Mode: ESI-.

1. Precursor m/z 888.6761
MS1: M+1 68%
above 33% of base peak: 436.378 [C27H50NO3-]. 8-33%: 101.024 [C4H5O3-] / 113.024 [C5H5O3-] / 119.035 [C4H7O4-] / 179.056 [C6H11O6-] / 381.336 [C24H45O3-] / 680.619 [C42H82NO5-] / 842.673 [C48H92NO10-]. below 8%: 116.928 / 131.035 / 143.035 / 149.046 / 161.046 / 335.330 [C23H43O-] / 406.368 / 437.383 / 662.609 / 681.625.
-> Composition C49H94NO12-; not identified further. Confidence 0.99. Eluted at 397 s. CE 30.

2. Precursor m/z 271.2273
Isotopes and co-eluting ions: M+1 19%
above 33% of base peak: 271.227 [precursor]. 8-33%: 225.222 [C15H29O-]. below 8%: 57.994 / 78.919 / 134.894 / 217.917 / 226.225.
-> Composition C16H31O3-; not identified further. Likely class: Fatty Acyls. Confidence 1.00. Eluted at 398 s. CE 30.

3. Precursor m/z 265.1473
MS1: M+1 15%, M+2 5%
above 33% of base peak: 265.147 [precursor]. 8-33%: 96.960 [HO4S-]. below 8%: 116.928.
-> [M-H]- of C12H26O4S: Dodecyl sulfate, CCCCCCCCCCCCOS(=O)(=O)O, or an isomer much like it. Confidence 0.91. Eluted at 399 s. CE 30.
Ranked candidates for C12H26O4S [M-H]-: Dodecyl sulfate, CCCCCCCCCCCCOS(=O)(=O)O (0.91); other (0.09)

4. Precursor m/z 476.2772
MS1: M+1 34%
above 33% of base peak: 476.276 [precursor]. 8-33%: 152.995 [C3H6O5P-] / 171.006 [C3H8O6P-] / 402.240 [C20H37NO5P-]. below 8%: 52.921 / 78.959 [O3P-] / 91.055 [C7H7-] / 147.045 [C9H7O2-] / 164.071 [C9H10NO2-] / 283.264 [C18H35O2-] / 402.172.
-> Composition C23H43NO7P-; not identified further. Likely class: Glycerophospholipids. Confidence 0.91. Eluted at 400 s. CE 30.

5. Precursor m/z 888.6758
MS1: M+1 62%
above 33% of base peak: 436.379 [C27H50NO3-]. 8-33%: 101.024 [C4H5O3-] / 113.024 [C5H5O3-] / 119.035 [C4H7O4-] / 179.056 [C6H11O6-] / 381.336 [C24H45O3-] / 680.618 [C42H82NO5-] / 842.672 [C48H92NO10-]. below 8%: 116.928 / 131.035 / 143.034 [C6H7O4-] / 149.045 / 161.045 / 335.331 [C23H43O-] / 406.368 / 437.383 / 662.611.
-> Composition C49H94NO12-; not identified further. Confidence 0.99. Eluted at 402 s. CE 30.

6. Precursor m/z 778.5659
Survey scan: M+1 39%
above 33% of base peak: 89.024 [C3H5O3-] / 119.035 [C4H7O4-] / 326.269 [C19H36NO3-]. 8-33%: 101.024 [C4H5O3-] / 113.024 [C5H5O3-] / 179.056 [C6H11O6-] / 255.232 [C16H31O2-] / 271.227 [C16H31O3-] / 570.509 [C34H68NO5-] / 732.562 [C40H78NO10-]. below 8%: 131.035 / 143.034 [C6H7O4-] / 149.045 / 161.045 [C6H9O5-] / 225.222 / 327.274 / 552.498 [C34H66NO4-].
-> Composition C41H80NO12-; not identified further. Confidence 0.98. Eluted at 402 s. CE 30.

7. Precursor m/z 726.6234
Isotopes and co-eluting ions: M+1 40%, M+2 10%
above 33% of base peak: 680.618 [C42H82NO5-]. 8-33%: 381.337 [C24H45O3-] / 383.352 [C24H47O3-] / 681.621. below 8%: 116.928 / 380.352 / 424.379 [C26H50NO3-] / 426.397 / 436.378 [C27H50NO3-] / 438.391 / 662.608.
-> Composition C43H84NO7-; not identified further. Confidence 1.00. Eluted at 403 s. CE 30.

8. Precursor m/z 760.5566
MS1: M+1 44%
above 33% of base peak: 89.024 [C3H5O3-] / 101.024 [C4H5O3-] / 119.035 [C4H7O4-] / 534.488 [C34H64NO3-] / 552.498 [C34H66NO4-] / 714.549. 8-33%: 113.024 [C5H5O3-] / 161.045 [C6H9O5-] / 179.055 [C6H11O6-] / 255.232 [C16H31O2-] / 271.226 / 280.264 [C18H34NO-] / 296.260 [C18H34NO2-]. below 8%: 108.946 / 131.035 [C5H7O4-] / 143.035 [C6H7O4-] / 149.045 [C5H9O5-] / 225.222 / 239.239 / 256.236 / 308.259 / 354.300 [C21H40NO3-] / 535.487 [C38H63O-] / 553.506 / 715.540 / 740.207.
-> Composition C41H78NO11-; not identified further. Likely class: Sphingolipids. Confidence 0.99. Eluted at 403 s. CE 30.

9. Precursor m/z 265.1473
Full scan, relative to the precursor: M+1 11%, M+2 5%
above 33% of base peak: 265.147 [precursor]. 8-33%: 96.960 [HO4S-]. below 8%: 116.928.
-> [M-H]- of C12H26O4S: Dodecyl sulfate, CCCCCCCCCCCCOS(=O)(=O)O, or an isomer much like it. Likely class: Organic sulfuric acids and derivatives. Confidence 0.91. Eluted at 404 s. CE 30.
Ranked candidates for C12H26O4S [M-H]-: Dodecyl sulfate, CCCCCCCCCCCCOS(=O)(=O)O (0.91); other (0.09)

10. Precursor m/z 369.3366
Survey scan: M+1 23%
above 33% of base peak: 369.337 [precursor]. 8-33%: 323.331 [C22H43O-]. below 8%: 55.077 / 88.069.
-> Composition C23H45O3-; not identified further. Confidence 0.99. Eluted at 404 s. CE 30.

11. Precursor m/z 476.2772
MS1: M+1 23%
above 33% of base peak: 476.277 [precursor]. 8-33%: 152.996 [C3H6O5P-] / 171.006 [C3H8O6P-] / 402.240 [C20H37NO5P-]. below 8%: 52.921 / 78.959 [O3P-] / 283.264 [C18H35O2-].
-> Composition C23H43NO7P-; not identified further. Confidence 0.99. Eluted at 404 s. CE 30.

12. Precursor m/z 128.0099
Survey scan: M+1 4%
above 33% of base peak: 41.998 [CNO-] / 84.939 / 128.010 [precursor]. 8-33%: 85.004 [C2HN2O2-]. below 8%: 85.029 / 99.925.
-> Composition C3H2N3O3-; not identified further. Confidence 1.00. Eluted at 405 s. CE 30.

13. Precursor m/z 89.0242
above 33% of base peak: 89.024 [precursor]. 8-33%: 43.019 [C2H3O-] / 59.014 [C2H3O2-]. below 8%: 41.003 [C2HO-] / 71.013 [C3H3O2-].
-> Composition C3H5O3-; not identified further. May be an in-source fragment. Confidence 1.00. Eluted at 405 s. CE 30.

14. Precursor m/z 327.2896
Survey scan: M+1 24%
above 33% of base peak: 327.290 [precursor]. 8-33%: 281.284 [C19H37O-]. below 8%: 62.984 / 106.004 / 174.005 / 201.017 / 245.006 / 289.768.
-> Composition C20H39O3-; not identified further. Confidence 1.00. Eluted at 406 s. CE 30.

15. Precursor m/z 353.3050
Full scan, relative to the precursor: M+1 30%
above 33% of base peak: 353.305 [precursor]. 8-33%: 307.300 [C21H39O-]. below 8%: 65.044 / 80.874 / 100.933 / 116.928 / 307.259 / 309.153.
-> Composition C22H41O3-; not identified further. Confidence 0.99. Eluted at 406 s. CE 30.

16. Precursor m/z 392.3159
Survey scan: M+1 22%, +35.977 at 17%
above 33% of base peak: 130.087 [C6H12NO2-] / 392.316 [precursor]. 8-33%: 348.326 [C23H42NO-]. below 8%: 100.934.
-> Composition C24H42NO3-; not identified further. Likely class: Carboxylic acids and derivatives. Confidence 1.00. Eluted at 406 s. CE 30.

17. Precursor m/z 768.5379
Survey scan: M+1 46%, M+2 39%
above 33% of base peak: 89.024 [C3H5O3-] / 101.024 [C4H5O3-] / 119.035 [C4H7O4-] / 279.232 [C18H31O2-] / 326.269 [C19H36NO3-] / 327.272. 8-33%: 113.024 [C5H5O3-] / 116.928 / 179.056 [C6H11O6-] / 255.233 [C16H31O2-] / 271.227 [C16H31O3-] / 570.510 [C34H68NO5-] / 571.515 / 732.561 [C40H78NO10-] / 733.566. below 8%: 97.865 / 100.933 / 102.028 / 112.986 / 114.934 / 120.038 / 131.035 [C5H7O4-] / 143.035 [C6H7O4-] / 149.045 [C5H9O5-] / 161.045 [C6H9O5-] / 174.872 / 225.222 [C15H29O-] / 250.895 / 272.232 / 280.235 / 281.250 / 305.248 [C20H33O2-] / 552.499 / 553.501.
-> Ion C40H79ClNO10-, likely [M+Cl]- of C40H79NO10; structure open. Confidence 0.92. Eluted at 406 s. CE 30.

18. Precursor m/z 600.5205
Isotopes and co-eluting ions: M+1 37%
above 33% of base peak: 298.275 [C18H36NO2-] / 310.274 [C19H36NO2-] / 554.514 [C34H68NO4-]. 8-33%: 255.232 [C16H31O2-] / 267.233 [C17H31O2-] / 465.304 / 518.490. below 8%: 254.248 [C16H32NO-] / 280.263 / 296.260 / 311.278 / 411.413 / 522.486 / 536.500 / 554.402 / 555.516.
-> Composition C35H70NO6-; not identified further. Confidence 1.00. Eluted at 407 s. CE 30.

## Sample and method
Organism or sample type: Mus musculus
Instrument: Thermo Orbitrap Exploris 120
Preparation in this study: Ileal contents extracted with 80% methanol-water by vortex and ultrasonication at low temperature; ACQUITY UPLC HSS T3 column; Thermo Orbitrap Exploris 120, DDA, positive and negative HESI modes; QC injected periodically.
Run details: strain: C57BL/6J; material: ileal contents; dose: 24 mg/kg; treatment: sodium fluoride (gavage); extract: 80% methanol-water; time: 8 weeks
Title: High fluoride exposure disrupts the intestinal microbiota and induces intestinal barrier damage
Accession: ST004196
